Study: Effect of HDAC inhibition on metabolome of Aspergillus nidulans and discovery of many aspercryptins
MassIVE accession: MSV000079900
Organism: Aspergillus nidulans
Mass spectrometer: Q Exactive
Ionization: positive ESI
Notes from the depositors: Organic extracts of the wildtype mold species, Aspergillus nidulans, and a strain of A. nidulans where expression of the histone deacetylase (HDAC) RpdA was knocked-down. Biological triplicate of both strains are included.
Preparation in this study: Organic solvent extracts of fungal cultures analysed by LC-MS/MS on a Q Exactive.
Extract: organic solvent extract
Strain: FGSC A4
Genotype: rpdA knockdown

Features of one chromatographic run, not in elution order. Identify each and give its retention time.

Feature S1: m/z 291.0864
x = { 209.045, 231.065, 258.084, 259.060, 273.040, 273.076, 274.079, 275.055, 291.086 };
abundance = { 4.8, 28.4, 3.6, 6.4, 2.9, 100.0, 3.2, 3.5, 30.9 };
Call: Likely formula C15H14O6 ([M+H]+, ion C15H15O6+). Elutes at 35.96 min.
Peaks:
- 209.045 = C10H9O5+ (C5H6O lost)
- 231.065 = C13H11O4+ (C2H4O2 lost)
- 259.060 = C14H11O5+ (CH4O lost)
- 273.076 = C15H13O5+ (H2O lost)
- 291.086 = C15H15O6+ precursor

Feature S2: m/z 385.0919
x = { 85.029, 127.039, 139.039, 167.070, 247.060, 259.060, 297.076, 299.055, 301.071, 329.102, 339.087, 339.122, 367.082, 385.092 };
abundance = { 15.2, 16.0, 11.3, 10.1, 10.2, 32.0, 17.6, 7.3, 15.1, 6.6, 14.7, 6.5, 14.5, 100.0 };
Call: The ion is C20H17O8+. Elutes at 37.24 min.
Peaks:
- 85.029 = C4H5O2+
- 127.039 = C6H7O3+
- 139.039 = C7H7O3+
- 167.070 = C9H11O3+
- 247.060 = C13H11O5+
- 259.060 = C14H11O5+
- 297.076 = C17H13O5+ (C3H4O3 lost)
- 299.055 = C16H11O6+ (C4H6O2 lost)
- 301.071 = C16H13O6+ (C4H4O2 lost)
- 329.102 = C18H17O6+ (C2O2 lost)
- 339.087 = C19H15O6+ (CH2O2 lost)
- 367.082 = C20H15O7+ (H2O lost)
- 385.092 = C20H17O8+ precursor

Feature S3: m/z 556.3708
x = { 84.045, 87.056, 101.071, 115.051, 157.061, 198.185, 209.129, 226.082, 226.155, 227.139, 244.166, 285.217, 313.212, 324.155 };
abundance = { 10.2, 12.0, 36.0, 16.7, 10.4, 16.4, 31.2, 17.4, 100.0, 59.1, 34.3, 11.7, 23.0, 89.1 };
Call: Likely formula C27H49N5O7 ([M+H]+, ion C27H50N5O7+). Elutes at 36.81 min.
Chance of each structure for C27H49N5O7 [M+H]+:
- CCCCCCCCCC(O)CC(=O)NC(CC(N)=O)C(=O)NC(CCC(N)=O)C(=O)NC(C=O)CC(C)C, p=46%
- CC(C)CC(C=O)NC(=O)C(CCC(N)=O)NC(=O)C(CC(N)=O)NC(=O)CCCCCCCCCCCO, p=7%
- CCCCCCCCCCC(O)C(=O)NC(CC(N)=O)C(=O)NC(CCC(N)=O)C(=O)NC(C=O)CC(C)C, p=5%
- not listed, p=42%
Peaks:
- 84.045 = C4H6NO+
- 87.056 = C3H7N2O+
- 101.071 = C4H9N2O+
- 115.051 = C4H7N2O2+
- 157.061 = C6H9N2O3+
- 198.185 = C12H24NO+
- 209.129 = C11H17N2O2+
- 226.082 = C9H12N3O4+
- 226.155 = C11H20N3O2+
- 227.139 = C11H19N2O3+
- 244.166 = C11H22N3O3+
- 324.155 = C15H22N3O5+

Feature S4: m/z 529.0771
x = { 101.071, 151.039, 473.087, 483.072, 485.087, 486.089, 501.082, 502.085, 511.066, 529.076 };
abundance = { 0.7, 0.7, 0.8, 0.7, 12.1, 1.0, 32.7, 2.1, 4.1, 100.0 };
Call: Tentative composition C28H17O11+. Elutes at 36.82 min.
Peaks:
- 485.087 = C27H17O9+ (CO2 lost)
- 501.082 = C27H17O10+ (CO lost)
- 511.066 = C28H15O10+ (H2O lost)
- 529.076 = C28H17O11+ precursor

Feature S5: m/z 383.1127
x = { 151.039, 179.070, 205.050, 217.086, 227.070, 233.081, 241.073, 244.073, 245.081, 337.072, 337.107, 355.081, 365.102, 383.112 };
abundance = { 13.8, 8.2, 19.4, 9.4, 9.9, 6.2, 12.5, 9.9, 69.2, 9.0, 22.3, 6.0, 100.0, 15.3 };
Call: The ion is C21H19O7+. Elutes at 35.95 min.
Peaks:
- 151.039 = C8H7O3+
- 179.070 = C10H11O3+
- 205.050 = C11H9O4+
- 217.086 = C13H13O3+
- 227.070 = C14H11O3+
- 233.081 = C13H13O4+
- 245.081 = C14H13O4+
- 337.072 = C19H13O6+ (C2H6O lost)
- 355.081 = C19H15O7+ (C2H4 lost)
- 365.102 = C21H17O6+ (H2O lost)
- 383.112 = C21H19O7+ precursor

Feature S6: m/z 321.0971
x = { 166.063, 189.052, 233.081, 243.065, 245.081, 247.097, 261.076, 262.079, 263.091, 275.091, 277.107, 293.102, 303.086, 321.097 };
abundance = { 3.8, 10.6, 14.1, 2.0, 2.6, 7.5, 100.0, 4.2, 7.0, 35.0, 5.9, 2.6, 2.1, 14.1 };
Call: Likely formula C16H16O7 ([M+H]+, ion C16H17O7+). Elutes at 36.39 min.
Chance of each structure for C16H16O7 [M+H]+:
- 11-Deoxyblennolide D, COC(=O)C1(C2OC(=O)CC2C)CC(=O)c2c(O)cccc2O1, p=12%
- Gonytolide C, COC(=O)C1(C2CCC(=O)O2)CC(=O)c2c(O)cc(C)cc2O1, p=9%
- COC(=O)C1(C2CCC(=O)O2)CC(=O)c2c(OC)cccc2O1, p=4%
- Ochuscin B, COC1=CC(=O)C2(O)Oc3c(C(C)=O)c(O)c(C)c(O)c3C12C, p=3%
- not listed, p=72%
Peaks:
- 233.081 = C13H13O4+ (C3H4O3 lost)
- 247.097 = C14H15O4+ (C2H2O3 lost)
- 261.076 = C14H13O5+ (C2H4O2 lost)
- 263.091 = C14H15O5+ (C2H2O2 lost)
- 275.091 = C15H15O5+ (CH2O2 lost)
- 277.107 = C15H17O5+ (CO2 lost)
- 321.097 = C16H17O7+ precursor

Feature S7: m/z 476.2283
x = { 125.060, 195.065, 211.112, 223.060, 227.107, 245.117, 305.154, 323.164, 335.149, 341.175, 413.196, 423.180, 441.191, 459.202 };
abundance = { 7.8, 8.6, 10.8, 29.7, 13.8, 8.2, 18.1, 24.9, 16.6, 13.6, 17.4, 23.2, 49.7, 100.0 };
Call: Likely formula C25H30O8 ([M+NH4]+, ion C25H34NO8+). Elutes at 37.28 min.
Peaks:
- 125.060 = C7H9O2+
- 195.065 = C10H11O4+
- 211.112 = C15H15O+
- 223.060 = C11H11O5+
- 227.107 = C15H15O2+
- 245.117 = C15H17O3+
- 323.164 = C21H23O3+
- 335.149 = C18H23O6+
- 341.175 = C21H25O4+
- 413.196 = C24H29O6+ (CH5NO2 lost)
- 423.180 = C25H27O6+ (2 H2O + NH3 lost)
- 441.191 = C25H29O7+ (H2O + NH3 lost)
- 459.202 = C25H31O8+ (NH3 lost)

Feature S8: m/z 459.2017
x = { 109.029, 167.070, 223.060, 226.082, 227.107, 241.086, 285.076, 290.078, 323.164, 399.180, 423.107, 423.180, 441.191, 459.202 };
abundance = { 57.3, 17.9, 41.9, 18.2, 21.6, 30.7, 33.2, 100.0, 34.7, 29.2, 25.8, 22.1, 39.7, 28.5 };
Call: The ion is C25H31O8+. Elutes at 36.65 min.
Peaks:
- 109.029 = C6H5O2+
- 167.070 = C9H11O3+
- 223.060 = C11H11O5+
- 227.107 = C15H15O2+
- 241.086 = C15H13O3+
- 285.076 = C16H13O5+
- 290.078 = C15H14O6+•
- 323.164 = C21H23O3+
- 399.180 = C23H27O6+ (C2H4O2 lost)
- 441.191 = C25H29O7+ (H2O lost)
- 459.202 = C25H31O8+ precursor

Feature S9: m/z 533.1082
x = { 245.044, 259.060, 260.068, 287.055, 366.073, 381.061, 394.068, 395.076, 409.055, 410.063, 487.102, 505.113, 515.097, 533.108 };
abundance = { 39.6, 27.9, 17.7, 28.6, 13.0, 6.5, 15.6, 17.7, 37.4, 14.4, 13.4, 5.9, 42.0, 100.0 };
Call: Likely formula C28H20O11 ([M+H]+, ion C28H21O11+). Elutes at 37.03 min.
Chance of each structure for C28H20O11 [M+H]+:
- CC1CC(=O)c2c(cc3c(-c4c(O)cc(O)c5c(O)c6c(=O)cc(CO)oc6cc45)c(O)cc(O)c3c2O)O1, p=17%
- not listed, p=83%
Peaks:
- 245.044 = C13H9O5+
- 259.060 = C14H11O5+
- 260.068 = C14H12O5+•
- 287.055 = C15H11O6+
- 366.073 = C20H14O7+•
- 381.061 = C20H13O8+
- 395.076 = C21H15O8+
- 409.055 = C21H13O9+
- 487.102 = C27H19O9+ (CH2O2 lost)
- 505.113 = C27H21O10+ (CO lost)
- 515.097 = C28H19O10+ (H2O lost)
- 533.108 = C28H21O11+ precursor

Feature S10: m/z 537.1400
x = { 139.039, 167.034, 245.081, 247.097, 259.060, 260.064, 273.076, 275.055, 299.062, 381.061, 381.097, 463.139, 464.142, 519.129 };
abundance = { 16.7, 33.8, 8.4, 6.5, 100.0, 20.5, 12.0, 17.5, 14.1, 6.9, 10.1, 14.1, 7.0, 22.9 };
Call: The ion is C28H25O11+. Elutes at 37.43 min.
Peaks:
- 139.039 = C7H7O3+
- 167.034 = C8H7O4+
- 245.081 = C14H13O4+
- 247.097 = C14H15O4+
- 259.060 = C14H11O5+
- 273.076 = C15H13O5+
- 275.055 = C14H11O6+
- 299.062 = C9H15O11+
- 381.061 = C20H13O8+
- 381.097 = C21H17O7+
- 463.139 = C26H23O8+ (C2H2O3 lost)
- 519.129 = C28H23O10+ (H2O lost)

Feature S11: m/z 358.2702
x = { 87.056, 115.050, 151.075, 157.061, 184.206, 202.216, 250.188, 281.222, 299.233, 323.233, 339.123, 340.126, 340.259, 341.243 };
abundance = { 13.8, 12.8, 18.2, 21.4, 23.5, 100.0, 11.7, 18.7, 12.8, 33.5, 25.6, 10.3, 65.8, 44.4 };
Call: Likely formula C18H35N3O4 ([M+H]+, ion C18H36N3O4+). Class: Carboxylic acids and derivatives. Elutes at 37.19 min.
Peaks:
- 87.056 = C3H7N2O+
- 115.050 = C4H7N2O2+
- 151.075 = C9H11O2+
- 157.061 = C6H9N2O3+
- 184.206 = C12H26N+
- 202.216 = C12H28NO+
- 281.222 = C16H29N2O2+ (C2H7NO2 lost)
- 299.233 = C16H31N2O3+ (C2H5NO lost)

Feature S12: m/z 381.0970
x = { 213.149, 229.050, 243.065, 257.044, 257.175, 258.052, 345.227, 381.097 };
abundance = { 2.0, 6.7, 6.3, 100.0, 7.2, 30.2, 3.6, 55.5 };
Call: Likely formula C21H16O7 ([M+H]+, ion C21H17O7+). Elutes at 36.46 min.
Peaks:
- 229.050 = C13H9O4+
- 243.065 = C14H11O4+
- 257.044 = C14H9O5+
- 258.052 = C14H10O5+•
- 381.097 = C21H17O7+ precursor

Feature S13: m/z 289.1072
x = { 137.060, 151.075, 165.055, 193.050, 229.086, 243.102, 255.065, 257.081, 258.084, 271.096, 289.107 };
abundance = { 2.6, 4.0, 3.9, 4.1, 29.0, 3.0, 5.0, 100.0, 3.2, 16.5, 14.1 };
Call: Likely formula C16H16O5 ([M+H]+, ion C16H17O5+). Elutes at 36.41 min.
Peaks:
- 151.075 = C9H11O2+
- 193.050 = C10H9O4+ (C6H8O lost)
- 229.086 = C14H13O3+ (C2H4O2 lost)
- 255.065 = C15H11O4+ (CH6O lost)
- 257.081 = C15H13O4+ (CH4O lost)
- 271.096 = C16H15O4+ (H2O lost)
- 289.107 = C16H17O5+ precursor

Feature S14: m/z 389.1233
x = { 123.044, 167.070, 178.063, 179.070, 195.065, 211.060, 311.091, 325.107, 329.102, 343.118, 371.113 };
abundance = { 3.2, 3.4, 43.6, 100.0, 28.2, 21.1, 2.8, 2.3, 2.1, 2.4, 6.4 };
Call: The ion is C20H21O8+. Elutes at 36.76 min.
Chance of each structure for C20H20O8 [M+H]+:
- Epoxyquinol B, CC1OC2C3=C(C(=O)C4OC4C3O)C1C1C(C)OC=C3C(O)C4OC4C(=O)C321, p=32%
- not listed, p=68%
Peaks:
- 178.063 = C10H10O3+•
- 179.070 = C10H11O3+
- 195.065 = C10H11O4+
- 211.060 = C10H11O5+
- 371.113 = C20H19O7+ (H2O lost)
